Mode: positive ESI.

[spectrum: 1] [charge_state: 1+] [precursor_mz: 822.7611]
69.066 : 3; 71.086 : 5 C5H11+; 84.090 : 5; 85.100 : 7; 237.250 : 4;
275.267 : 10; 521.452 : 7; 523.472 : 69 C33H63O4+; 524.470 : 9; 549.490 : 100;
550.067 : 4; 550.489 : 26; 551.505 : 44; 552.496 : 5; 577.519 : 45 C37H69O4+;
578.527 : 6
//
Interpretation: Lipid: TG 48:1 (C51H96O6, [M+NH4]+). Only the total of carbons and double bonds is known. Retention time: 476 s.

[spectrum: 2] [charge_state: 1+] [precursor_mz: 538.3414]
173.095 : 21 C12H13O+; 209.116 : 8 C12H17O3+; 249.147 : 20; 281.176 : 100 C19H23NO+•; 298.348 : 7;
381.202 : 14; 521.403 : 5
//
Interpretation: The ion is C29H48NO8+. Likely class: Benzene and substituted derivatives. Estimated probability 0.97. Retention time: 694 s.

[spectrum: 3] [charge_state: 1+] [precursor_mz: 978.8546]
67.053 : 22; 81.070 : 42 C6H9+; 93.071 : 19; 97.100 : 17 C7H13+; 119.084 : 14;
129.068 : 14; 189.160 : 25; 201.166 : 52; 321.315 : 32 C22H41O+; 341.307 : 28 C24H39N+•;
623.503 : 56 C41H67O4+; 631.561 : 18; 633.584 : 100 C44H75NO+•; 634.580 : 38; 651.532 : 14 C43H71O4+;
652.537 : 16; 659.595 : 32 C43H79O4+; 978.847 : 59 C63H112NO6+ precursor
//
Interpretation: The ion is C63H112NO6+. Likely class: Glycerolipids. Estimated probability 0.95. Retention time: 482 s.

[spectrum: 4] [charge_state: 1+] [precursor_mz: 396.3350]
71.085 : 12 C5H11+; 85.100 : 11 C6H13+; 89.060 : 18 C4H9O2+; 133.088 : 15; 134.091 : 5;
151.096 : 11 C6H15O4+; 239.149 : 100 C10H23O6+; 379.308 : 15; 379.807 : 5; 380.305 : 5
//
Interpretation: Likely formula C20H42O6 ([M+NH4]+, ion C20H46NO6+). Estimated probability 0.96. Retention time: 571 s.
Chance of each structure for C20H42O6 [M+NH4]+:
2-[2-[2-[2-(2-decoxyethoxy)ethoxy]ethoxy]ethoxy]ethanol, CCCCCCCCCCOCCOCCOCCOCCOCCO, p=0.54
CCCCC(C)CCCCOCCOCCOCCOCCOCCO, p=0.06
CCCCCC(CCC)COCCOCCOCCOCCOCCO, p=0.04
not listed, p=0.36

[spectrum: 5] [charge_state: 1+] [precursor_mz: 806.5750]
86.098 : 8; 124.999 : 23; 175.131 : 8; 184.073 : 100 C5H15NO4P+; 186.074 : 14;
419.267 : 8; 619.305 : 7; 690.494 : 9; 806.576 : 28 C46H81NO8P+ precursor
//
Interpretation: phosphatidylcholine; PC 38:6; C46H80NO8P; [M+H]+. Retention time: 586 s.

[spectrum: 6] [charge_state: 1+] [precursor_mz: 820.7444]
165.165 : 5; 263.234 : 10; 285.241 : 7; 311.263 : 8; 383.348 : 7;
521.460 : 6; 523.472 : 65 C33H63O4+; 547.472 : 45 C35H63O4+; 547.813 : 11; 548.468 : 5 C34H62NO4+;
549.492 : 39; 550.483 : 5 C34H64NO4+; 551.501 : 8; 575.502 : 32 C37H67O4+; 576.506 : 15;
577.519 : 7 C37H69O4+; 659.587 : 6; 820.737 : 100 C51H98NO6+ precursor
//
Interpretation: Lipid: TG 48:2 (C51H94O6, [M+NH4]+). Sum composition; the individual chains are not resolved. Retention time: 469 s.

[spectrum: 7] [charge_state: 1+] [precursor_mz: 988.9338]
81.069 : 16 C6H9+; 109.099 : 5; 237.221 : 11 C16H29O+; 395.353 : 6; 577.515 : 8;
603.531 : 14; 605.542 : 30; 631.562 : 4; 633.582 : 100 C41H77O4+; 634.588 : 9;
661.610 : 12; 663.629 : 6 C43H83O4+; 687.624 : 22; 689.642 : 28 C45H85O4+; 692.660 : 5;
715.655 : 38; 716.659 : 9; 988.925 : 30 C63H122NO6+ precursor
//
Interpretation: triacylglycerol; TG 60:2; C63H118O6; [M+NH4]+. Retention time: 504 s.

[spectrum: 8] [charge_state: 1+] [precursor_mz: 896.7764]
95.085 : 6 C7H11+; 105.069 : 7 C8H9+; 135.115 : 6; 155.086 : 10 C12H11+; 165.162 : 11;
201.164 : 13 C15H21+; 285.223 : 16; 294.229 : 6; 311.238 : 13; 313.274 : 27 C19H37O3+;
551.502 : 100 C35H67O4+; 552.510 : 12; 575.499 : 11; 577.518 : 32 C37H69O4+; 623.504 : 72 C41H67O4+;
624.500 : 12; 879.736 : 10; 896.769 : 16 C57H102NO6+ precursor
//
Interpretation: [M+NH4]+ of TG 54:6, C57H98O6 (rule-based lipid annotation). Retention time: 470 s.

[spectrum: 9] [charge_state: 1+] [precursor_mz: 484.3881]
69.071 : 6; 71.086 : 33 C5H11+; 73.065 : 24 C4H9O+; 85.100 : 6; 89.060 : 100 C4H9O2+;
111.043 : 24 C6H7O2+; 133.086 : 33 C6H13O3+; 221.138 : 8 C10H21O5+; 227.081 : 32; 228.085 : 5;
239.142 : 5; 276.276 : 12
//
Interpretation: Likely formula C24H50O8 ([M+NH4]+, ion C24H54NO8+). Estimated probability 0.91. Retention time: 643 s.
Chance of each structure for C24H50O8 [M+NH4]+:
CCCCCCCCCCOCCOCCOCCOCCOCCOCCOCCO, p=0.30
CCCCCC(CCC)COCCOCCOCCOCCOCCOCCOCCO, p=0.05
CCCCCCCCC(C)OCCOCCOCCOCCOCCOCCOCCO (in silico), p=0.04
not listed, p=0.61

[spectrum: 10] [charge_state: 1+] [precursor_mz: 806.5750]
83.083 : 9; 124.998 : 4; 184.073 : 100 C5H15NO4P+; 312.915 : 7; 806.565 : 18 C46H81NO8P+ precursor
//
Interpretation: Likely formula C46H80NO8P ([M+H]+, ion C46H81NO8P+). Estimated probability 0.97. Retention time: 552 s.

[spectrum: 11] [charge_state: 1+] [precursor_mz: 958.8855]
81.071 : 44; 91.053 : 18; 121.098 : 10; 321.310 : 16; 573.486 : 13 C37H65O4+;
575.503 : 22 C37H67O4+; 603.528 : 53; 604.540 : 28 C39H72O4+•; 629.553 : 21; 631.562 : 38;
633.578 : 20; 657.582 : 37 C43H77O4+; 659.597 : 100 C43H79O4+; 660.595 : 40; 661.613 : 58 C43H81O4+;
685.608 : 27; 686.619 : 10 C45H82O4+•; 958.873 : 18 C61H116NO6+ precursor
//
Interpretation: triacylglycerol; TG 58:3; C61H112O6; [M+NH4]+. Retention time: 495 s.

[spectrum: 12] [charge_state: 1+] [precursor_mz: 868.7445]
69.070 : 25 C5H9+; 83.086 : 39 C6H11+; 119.083 : 28; 169.098 : 22; 171.117 : 23 C13H15+;
201.161 : 39; 267.211 : 22 C20H27+; 313.273 : 31 C19H37O3+; 523.472 : 100 C33H63O4+; 549.487 : 66 C35H65O4+;
550.493 : 22; 573.489 : 27; 575.491 : 26 C36H65NO4+•; 595.475 : 80; 597.489 : 42 C39H65O4+;
623.506 : 33; 851.713 : 22 C55H95O6+ (NH3 lost); 868.734 : 47 C55H98NO6+ precursor
//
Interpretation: The ion is C55H98NO6+. Estimated probability 0.98. Retention time: 462 s.

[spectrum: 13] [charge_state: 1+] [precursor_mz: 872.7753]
109.100 : 24; 203.181 : 22; 243.213 : 16; 261.218 : 10; 341.307 : 17 C24H39N+•;
443.382 : 9; 551.503 : 16 C35H67O4+; 571.471 : 43 C37H63O4+; 573.488 : 60 C37H65O4+; 575.502 : 77 C37H67O4+;
575.999 : 6; 577.518 : 39 C37H69O4+; 580.547 : 8; 599.502 : 100 C39H67O4+; 601.519 : 55 C39H69O4+;
605.547 : 29; 627.524 : 9; 855.844 : 14
//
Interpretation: Level 3: TG 52:4 | C55H98O6 | [M+NH4]+. Retention time: 474 s.

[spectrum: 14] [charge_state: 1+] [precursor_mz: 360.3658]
65.039 : 20 C5H5+; 91.054 : 100 C7H7+; 264.232 : 8; 268.300 : 77 C18H38N+ (C7H8 lost); 269.301 : 6;
360.363 : 88 C25H46N+ precursor
//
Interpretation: The ion is C25H46N+. Estimated probability 1.00. Retention time: 618 s.

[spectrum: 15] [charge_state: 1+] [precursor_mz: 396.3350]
71.086 : 20 C5H11+; 85.102 : 24 C6H13+; 89.060 : 93 C4H9O2+; 133.083 : 6; 134.088 : 7;
151.098 : 9; 239.149 : 100 C10H23O6+; 379.306 : 36 C20H43O6+ (NH3 lost); 380.307 : 15
//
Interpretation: Likely formula C20H42O6 ([M+NH4]+, ion C20H46NO6+). Estimated probability 0.94. Retention time: 488 s.
Chance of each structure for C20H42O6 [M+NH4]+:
2-[2-[2-[2-(2-decoxyethoxy)ethoxy]ethoxy]ethoxy]ethanol, CCCCCCCCCCOCCOCCOCCOCCOCCO, p=0.52
CCCCC(C)CCCCOCCOCCOCCOCCOCCO, p=0.06
CCCCCCC(C)CCOCCOCCOCCOCCOCCO, p=0.05
CC(C)CCCCCCCOCCOCCOCCOCCOCCO, p=0.04
CCCCCC(C)CCCOCCOCCOCCOCCOCCO, p=0.04
not listed, p=0.29

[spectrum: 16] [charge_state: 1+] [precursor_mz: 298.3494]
71.084 : 3; 85.101 : 12 C6H13+; 86.105 : 2; 111.119 : 2; 271.103 : 3;
298.347 : 100 C20H44N+ precursor
//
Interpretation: The ion is C20H44N+. Estimated probability 0.96. Retention time: 807 s.

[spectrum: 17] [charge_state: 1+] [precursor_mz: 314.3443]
97.102 : 13 C7H13+; 195.134 : 3; 272.253 : 7; 278.189 : 4; 296.330 : 17 C20H42N+ (H2O lost);
314.341 : 100 C20H44NO+ precursor
//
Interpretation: The ion is C20H44NO+. Estimated probability 0.99. Retention time: 657 s.
Chance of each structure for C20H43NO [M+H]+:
Paecilaminol, CCC(C)CC(C)CCCCCCCCCCC(O)C(C)N, p=0.33
1-aminoicosan-6-ol, CCCCCCCCCCCCCCC(O)CCCCCN, p=0.05
3-amino-2-methylnonadecan-4-ol, CCCCCCCCCCCCCCCC(O)C(N)C(C)C, p=0.05
20-aminoicosan-1-ol, NCCCCCCCCCCCCCCCCCCCCO, p=0.03
not listed, p=0.54

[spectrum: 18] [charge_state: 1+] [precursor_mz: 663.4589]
253.114 : 14; 383.138 : 14; 439.198 : 44; 441.320 : 9; 495.267 : 55 C30H40O4P+;
496.262 : 5; 551.328 : 77 C34H48O4P+; 552.331 : 72; 607.388 : 100; 608.388 : 45;
663.457 : 20 C42H64O4P+ precursor
//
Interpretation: Putatively Tris(2,4-di-tert-butylphenyl)phosphate (C42H63O4P, [M+H]+): CC(C)(C)c1ccc(OP(=O)(Oc2ccc(C(C)(C)C)cc2C(C)(C)C)Oc2ccc(C(C)(C)C)cc2C(C)(C)C)c(C(C)(C)C)c1. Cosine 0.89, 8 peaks. Retention time: 599 s.

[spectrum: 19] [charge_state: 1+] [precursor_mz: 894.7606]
69.069 : 13 C5H9+; 97.102 : 34 C7H13+; 107.085 : 14 C8H11+; 117.068 : 19; 171.174 : 19 C11H23O+;
185.136 : 17; 239.237 : 24 C16H31O+; 267.212 : 13; 309.272 : 14; 311.243 : 13;
313.272 : 19 C19H37O3+; 549.487 : 71 C35H65O4+; 550.498 : 18 C38H64NO+; 575.501 : 100 C37H67O4+; 576.509 : 17 C37H68O4+•;
621.485 : 14; 623.505 : 24; 894.750 : 18 C57H100NO6+ precursor
//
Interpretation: triacylglycerol; TG 54:7; C57H96O6; [M+NH4]+. Retention time: 465 s.

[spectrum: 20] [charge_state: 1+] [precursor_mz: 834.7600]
67.054 : 30 C5H7+; 89.061 : 15; 95.087 : 36; 263.236 : 47 C18H31O+; 313.273 : 22 C19H37O3+;
535.470 : 20 C34H63O4+; 537.484 : 93; 538.492 : 25; 547.465 : 12; 549.485 : 30 C35H65O4+;
551.496 : 13; 561.489 : 100; 563.495 : 10; 571.010 : 8; 575.503 : 49 C37H67O4+;
576.500 : 16; 577.519 : 19 C37H69O4+; 834.762 : 9 C52H100NO6+ precursor
//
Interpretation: Lipid: TG 49:2 (C52H96O6, [M+NH4]+). Retention time: 471 s.

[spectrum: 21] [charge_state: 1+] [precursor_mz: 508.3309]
209.117 : 85 C12H17O3+; 251.166 : 100 C18H21N+•; 252.164 : 12
//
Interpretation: The ion is C28H46NO7+. Estimated probability 0.99. Retention time: 691 s.

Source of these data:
MS platform: 6560 Q-TOF LC/MS
Preparation in this study: Lipid extraction of zebrafish liver; LC-MS/MS on an Agilent 6560 ion mobility Q-TOF, MS2 acquisition of pooled QC samples.
Study design: Untargeted LC-HRMS lipidomics platform applied to zebrafish liver tissue.
Run type: pooled QC
Study: Lipidomics of zebrafish liver tissues
